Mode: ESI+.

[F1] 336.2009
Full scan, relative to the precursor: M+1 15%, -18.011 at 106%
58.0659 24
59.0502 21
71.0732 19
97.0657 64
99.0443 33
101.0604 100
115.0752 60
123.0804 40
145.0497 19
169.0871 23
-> The ion is C15H30NO7+. Confidence 0.98. Observed at 8.6 min. Energy setting: 30.
Peaks: 59.0502: C3H7O+ | 97.0657: C6H9O+ | 99.0443: C5H7O2+ | 101.0604: C5H9O2+ | 115.0752: C6H11O2+ | 123.0804: C8H11O+ | 145.0497: C6H9O4+ (loss of C9H21NO3) | 169.0871: C9H13O3+ (loss of C6H17NO4)

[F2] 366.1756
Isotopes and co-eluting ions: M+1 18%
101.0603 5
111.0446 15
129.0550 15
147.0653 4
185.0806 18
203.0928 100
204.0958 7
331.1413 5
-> Likely formula C15H24O9 ([M+NH4]+, ion C15H28NO9+). Confidence 0.97. Observed at 8.7 min. Energy setting: 30.
Chance of each structure for C15H24O9 [M+NH4]+: O=C(O)CCCCC(=O)OCC(CO)OC(=O)CCCCC(=O)O 30% | O=C(O)CCCCC(=O)OCC(O)COC(=O)CCCCC(=O)O (in silico) 10% | not listed 60%
Peaks: 101.0603: C5H9O2+ | 111.0446: C6H7O2+ | 129.0550: C6H9O3+ | 147.0653: C6H11O4+ | 185.0806: C9H13O4+ (loss of C6H15NO5) | 203.0928: C9H15O5+ (loss of C6H13NO4)

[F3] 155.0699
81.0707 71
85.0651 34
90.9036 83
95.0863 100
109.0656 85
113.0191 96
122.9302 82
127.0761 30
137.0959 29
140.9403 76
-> The ion is C8H11O3+. Confidence 0.99. Observed at 8.7 min. Energy setting: 30.
Peaks: 81.0707: C6H9+ (loss of C2H2O3) | 85.0651: C5H9O+ (loss of C3H2O2) | 109.0656: C7H9O+ (loss of CH2O2) | 127.0761: C7H11O2+ (loss of CO)

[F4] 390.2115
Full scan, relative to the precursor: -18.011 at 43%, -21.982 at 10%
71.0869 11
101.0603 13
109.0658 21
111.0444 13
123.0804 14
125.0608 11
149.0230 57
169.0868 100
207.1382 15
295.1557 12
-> The ion is C18H32NO8+. Confidence 0.91. Observed at 8.9 min. Energy setting: 30.
Peaks: 101.0603: C5H9O2+ | 109.0658: C7H9O+ | 111.0444: C6H7O2+ | 123.0804: C8H11O+ | 125.0608: C7H9O2+ | 149.0230: C8H5O3+ | 169.0868: C9H13O3+ | 207.1382: C13H19O2+ (loss of C5H13NO6) | 295.1557: C16H23O5+ (loss of C2H9NO3)

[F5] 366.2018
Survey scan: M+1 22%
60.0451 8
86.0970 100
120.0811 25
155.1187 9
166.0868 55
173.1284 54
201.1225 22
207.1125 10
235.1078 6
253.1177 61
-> Likely formula C18H27N3O5 ([M+H]+, ion C18H28N3O5+). Likely class: Polypeptides. Confidence 0.97. Observed at 8.9 min. Energy setting: 30.
Chance of each structure for C18H27N3O5 [M+H]+: Ile-Ser-Phe, CCC(C)C(N)C(=O)NC(CO)C(=O)NC(Cc1ccccc1)C(=O)O 50% | Leu-Ser-Phe, CC(C)CC(N)C(=O)NC(CO)C(=O)NC(Cc1ccccc1)C(=O)O 12% | not listed 38%
Peaks: 60.0451: C2H6NO+ | 86.0970: C5H12N+ | 120.0811: C8H10N+ | 155.1187: C8H15N2O+ | 166.0868: C9H12NO2+ | 173.1284: C8H17N2O2+ (loss of C10H11NO3) | 235.1078: C12H15N2O3+ (loss of C6H13NO2)

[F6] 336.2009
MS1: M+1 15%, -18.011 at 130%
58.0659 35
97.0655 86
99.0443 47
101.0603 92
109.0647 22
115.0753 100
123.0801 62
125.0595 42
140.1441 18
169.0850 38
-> The ion is C15H30NO7+. Confidence 0.95. Observed at 9.0 min. Energy setting: 30.
Peaks: 97.0655: C6H9O+ | 99.0443: C5H7O2+ | 101.0603: C5H9O2+ | 109.0647: C7H9O+ | 115.0753: C6H11O2+ | 123.0801: C8H11O+ | 125.0595: C7H9O2+

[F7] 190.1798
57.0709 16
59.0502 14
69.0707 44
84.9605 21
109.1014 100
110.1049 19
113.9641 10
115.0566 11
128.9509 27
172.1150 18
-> Likely formula C10H20O2 ([M+NH4]+, ion C10H24NO2+). Confidence 0.97. Observed at 9.1 min. Energy setting: 30.
Peaks: 57.0709: C4H9+ (loss of C6H15NO2) | 59.0502: C3H7O+ (loss of C7H17NO) | 69.0707: C5H9+ (loss of C5H15NO2) | 109.1014: C8H13+ (loss of C2H11NO2)

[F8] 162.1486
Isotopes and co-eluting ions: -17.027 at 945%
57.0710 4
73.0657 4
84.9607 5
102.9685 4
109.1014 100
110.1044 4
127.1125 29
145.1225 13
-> Likely formula C8H16O2 ([M+NH4]+, ion C8H20NO2+). Confidence 0.96. Observed at 9.2 min. Energy setting: 30.
Peaks: 57.0710: C4H9+ (loss of C4H11NO2) | 73.0657: C4H9O+ (loss of C4H11NO) | 109.1014: C8H13+ (loss of 2 H2O + NH3) | 127.1125: C8H15O+ (loss of H2O + NH3) | 145.1225: C8H17O2+ (loss of NH3)

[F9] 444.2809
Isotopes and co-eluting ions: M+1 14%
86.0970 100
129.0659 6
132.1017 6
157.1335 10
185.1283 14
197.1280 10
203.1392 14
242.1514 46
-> Likely formula C20H37N5O6 ([M+H]+, ion C20H38N5O6+). Confidence 1.00. Observed at 9.2 min. Energy setting: 30.
Peaks: 86.0970: C5H12N+ | 129.0659: C5H9N2O2+ | 132.1017: C6H14NO2+ | 157.1335: C8H17N2O+ | 185.1283: C9H17N2O2+ | 203.1392: C9H19N2O3+ | 242.1514: C11H20N3O3+

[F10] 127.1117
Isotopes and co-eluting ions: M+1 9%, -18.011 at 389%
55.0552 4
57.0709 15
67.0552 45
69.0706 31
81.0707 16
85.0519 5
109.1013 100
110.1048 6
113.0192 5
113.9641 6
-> Likely formula C8H14O ([M+H]+, ion C8H15O+). Likely class: Organooxygen compounds. Confidence 0.96. Observed at 9.3 min. Energy setting: 30.
Chance of each structure for C8H14O [M+H]+: sulcatone, CC(=O)CCC=C(C)C 44% | 5-Octen-2-one, CCC=CCCC(C)=O 5% | 3,5-dimethylcyclohexanone, CC1CC(=O)CC(C)C1 4% | 5-Methyl-5-hepten-2-one, CC=C(C)CCC(C)=O 3% | not listed 44%
Peaks: 55.0552: C4H7+ (loss of C4H8O) | 57.0709: C4H9+ (loss of C4H6O) | 67.0552: C5H7+ (loss of C3H8O) | 69.0706: C5H9+ (loss of C3H6O) | 81.0707: C6H9+ (loss of C2H6O) | 109.1013: C8H13+ (loss of H2O)

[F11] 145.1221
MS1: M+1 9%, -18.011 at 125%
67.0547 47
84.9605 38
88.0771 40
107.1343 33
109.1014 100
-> The ion is C8H17O2+. Confidence 0.98. Observed at 9.3 min. Energy setting: 30.
Chance of each structure for C8H16O2 [M+H]+: 1,4-cyclohexanedimethanol, OCC1CCC(CO)CC1 6% | 1,6-dimethylcyclohexane-1,3-diol, CC1CCC(O)CC1(C)O 5% | 1,5,5-trimethylcyclopentane-1,3-diol, CC1(C)CC(O)CC1(C)O 3% | not listed 86%
Peaks: 67.0547: C5H7+ (loss of C3H10O2) | 109.1014: C8H13+ (loss of 2 H2O)

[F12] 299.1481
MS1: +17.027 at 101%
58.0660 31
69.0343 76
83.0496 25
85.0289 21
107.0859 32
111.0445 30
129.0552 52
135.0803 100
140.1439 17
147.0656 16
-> Likely formula C15H22O6 ([M+H]+, ion C15H23O6+). Confidence 0.96. Observed at 9.4 min. Energy setting: 30.
Chance of each structure for C15H22O6 [M+H]+: Cc1ccc(C2OCC(O)C(C(O)C(O)CO)O2)cc1C 14% | Cc1ccc(C2OC(CO)C(O)C(C(O)CO)O2)cc1C 11% | Cc1ccc(C2OCC(O)C(C(O)C(O)CO)O2)c(C)c1 5% | not listed 70%
Peaks: 69.0343: C4H5O+ | 83.0496: C5H7O+ | 85.0289: C4H5O2+ | 107.0859: C8H11+ (loss of C7H12O6) | 111.0445: C6H7O2+ (loss of C9H16O4) | 129.0552: C6H9O3+ (loss of C9H14O3) | 135.0803: C9H11O+ (loss of C6H12O5) | 147.0656: C6H11O4+ (loss of C9H12O2)

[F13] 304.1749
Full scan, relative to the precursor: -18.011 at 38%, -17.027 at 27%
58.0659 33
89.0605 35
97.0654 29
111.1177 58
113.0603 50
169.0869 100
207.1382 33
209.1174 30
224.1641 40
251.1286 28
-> The ion is C14H26NO6+. Confidence 0.94. Observed at 9.4 min. Energy setting: 30.
Peaks: 89.0605: C4H9O2+ | 97.0654: C6H9O+ | 111.1177: C8H15+ (loss of C6H11NO6) | 113.0603: C6H9O2+ (loss of C8H17NO4) | 169.0869: C9H13O3+ (loss of C5H13NO3) | 207.1382: C13H19O2+ (loss of CH7NO4) | 209.1174: C12H17O3+ (loss of C2H9NO3) | 251.1286: C14H19O4+ (loss of 2 H2O + NH3)

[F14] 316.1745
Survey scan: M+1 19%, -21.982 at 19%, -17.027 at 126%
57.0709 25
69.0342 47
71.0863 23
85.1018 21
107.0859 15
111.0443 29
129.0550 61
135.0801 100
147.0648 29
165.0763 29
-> Likely formula C15H22O6 ([M+NH4]+, ion C15H26NO6+). Confidence 0.93. Observed at 9.4 min. Energy setting: 30.
Peaks: 57.0709: C4H9+ | 69.0342: C4H5O+ | 71.0863: C5H11+ | 85.1018: C6H13+ | 107.0859: C8H11+ | 111.0443: C6H7O2+ | 129.0550: C6H9O3+ (loss of C9H17NO3) | 135.0801: C9H11O+ (loss of C6H15NO5) | 147.0648: C6H11O4+ (loss of C9H15NO2) | 165.0763: C6H13O5+ (loss of C9H13NO)

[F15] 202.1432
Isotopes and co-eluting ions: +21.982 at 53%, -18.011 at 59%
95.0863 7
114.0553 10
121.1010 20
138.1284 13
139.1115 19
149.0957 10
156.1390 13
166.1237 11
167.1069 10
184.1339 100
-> The ion is C10H20NO3+. Confidence 0.95. Observed at 9.4 min. Energy setting: 30.
Peaks: 95.0863: C7H11+ (loss of C3H9NO3) | 114.0553: C5H8NO2+ (loss of C5H12O) | 121.1010: C9H13+ (loss of CH7NO3) | 138.1284: C9H16N+ (loss of CH2O2 + H2O) | 139.1115: C9H15O+ (loss of CH5NO2) | 149.0957: C10H13O+ (loss of 2 H2O + NH3) | 156.1390: C9H18NO+ (loss of CH2O2) | 166.1237: C10H16NO+ (loss of 2 H2O) | 167.1069: C10H15O2+ (loss of H2O + NH3) | 184.1339: C10H18NO2+ (loss of H2O)

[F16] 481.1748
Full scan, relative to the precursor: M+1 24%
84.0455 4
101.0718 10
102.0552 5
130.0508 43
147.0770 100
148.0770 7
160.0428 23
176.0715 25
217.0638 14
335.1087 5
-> Likely formula C21H28N4O7S ([M+H]+, ion C21H29N4O7S+). Confidence 0.95. Observed at 9.4 min. Energy setting: 30.
Chance of each structure for C21H28N4O7S [M+H]+: CC1(C)SC(C(NC(=O)Cc2ccccc2)C(=O)NC(CCC(N)=O)C(=O)O)NC1C(=O)O (in silico) 19% | not listed 81%
Peaks: 84.0455: C4H6NO+ | 101.0718: C4H9N2O+ | 102.0552: C4H8NO2+ | 130.0508: C5H8NO3+ | 147.0770: C5H11N2O3+ | 148.0770: C9H10NO+ | 160.0428: C6H10NO2S+ | 176.0715: C10H10NO2+

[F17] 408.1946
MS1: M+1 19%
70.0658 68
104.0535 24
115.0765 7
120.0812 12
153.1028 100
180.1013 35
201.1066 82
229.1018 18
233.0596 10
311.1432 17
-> Likely formula C20H29N3O4S ([M+H]+, ion C20H30N3O4S+). Likely class: Carboxylic acids and derivatives. Confidence 1.00. Observed at 9.4 min. Energy setting: 30.
Chance of each structure for C20H29N3O4S [M+H]+: COC(=O)C(Cc1ccccc1)NC(=O)C(CCSC)NC(=O)C1CCCN1 (in silico) 22% | not listed 78%
Peaks: 70.0658: C4H8N+ | 104.0535: C4H10NS+ | 115.0765: C6H11O2+ | 120.0812: C8H10N+ | 153.1028: C8H13N2O+ | 201.1066: C9H17N2OS+ | 233.0596: C8H13N2O4S+ (loss of C12H17N) | 311.1432: C15H23N2O3S+ (loss of C5H7NO)

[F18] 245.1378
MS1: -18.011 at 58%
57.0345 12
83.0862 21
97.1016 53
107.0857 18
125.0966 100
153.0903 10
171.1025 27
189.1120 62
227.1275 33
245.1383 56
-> The ion is C12H21O5+. Confidence 1.00. Observed at 9.5 min. Energy setting: 30.
Peaks: 57.0345: C3H5O+ (loss of C9H16O4) | 83.0862: C6H11+ (loss of C6H10O5) | 97.1016: C7H13+ (loss of C5H8O5) | 107.0857: C8H11+ (loss of C4H10O5) | 125.0966: C8H13O+ (loss of C4H8O4) | 171.1025: C9H15O3+ (loss of C3H6O2) | 189.1120: C9H17O4+ (loss of C3H4O) | 245.1383: C12H21O5+ precursor

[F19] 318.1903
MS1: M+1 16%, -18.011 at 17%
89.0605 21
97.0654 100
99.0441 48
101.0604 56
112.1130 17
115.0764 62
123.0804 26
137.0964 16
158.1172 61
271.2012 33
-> The ion is C15H28NO6+. Confidence 0.98. Observed at 9.6 min. Energy setting: 30.
Peaks: 89.0605: C4H9O2+ | 97.0654: C6H9O+ | 99.0441: C5H7O2+ | 101.0604: C5H9O2+ | 115.0764: C6H11O2+ | 123.0804: C8H11O+ (loss of C7H17NO5) | 137.0964: C9H13O+ (loss of C6H15NO5) | 158.1172: C8H16NO2+ (loss of C7H12O4)

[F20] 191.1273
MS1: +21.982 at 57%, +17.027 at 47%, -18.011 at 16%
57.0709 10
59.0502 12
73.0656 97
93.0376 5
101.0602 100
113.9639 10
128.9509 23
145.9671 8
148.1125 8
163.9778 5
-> Likely formula C9H18O4 ([M+H]+, ion C9H19O4+). Confidence 0.92. Observed at 9.7 min. Energy setting: 30.
Peaks: 57.0709: C4H9+ (loss of C5H10O4) | 59.0502: C3H7O+ (loss of C6H12O3) | 73.0656: C4H9O+ (loss of C5H10O3) | 101.0602: C5H9O2+ (loss of C4H10O2)

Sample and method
Species: Homo sapiens
Mass spectrometer: Agilent 6545 QTOF
Preparation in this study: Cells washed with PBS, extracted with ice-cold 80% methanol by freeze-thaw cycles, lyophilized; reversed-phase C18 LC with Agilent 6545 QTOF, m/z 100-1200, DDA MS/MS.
Extract: 80% methanol
Material: breast cancer cells
Strain: MDA-MB-231
Genotype: control (empty vector)
This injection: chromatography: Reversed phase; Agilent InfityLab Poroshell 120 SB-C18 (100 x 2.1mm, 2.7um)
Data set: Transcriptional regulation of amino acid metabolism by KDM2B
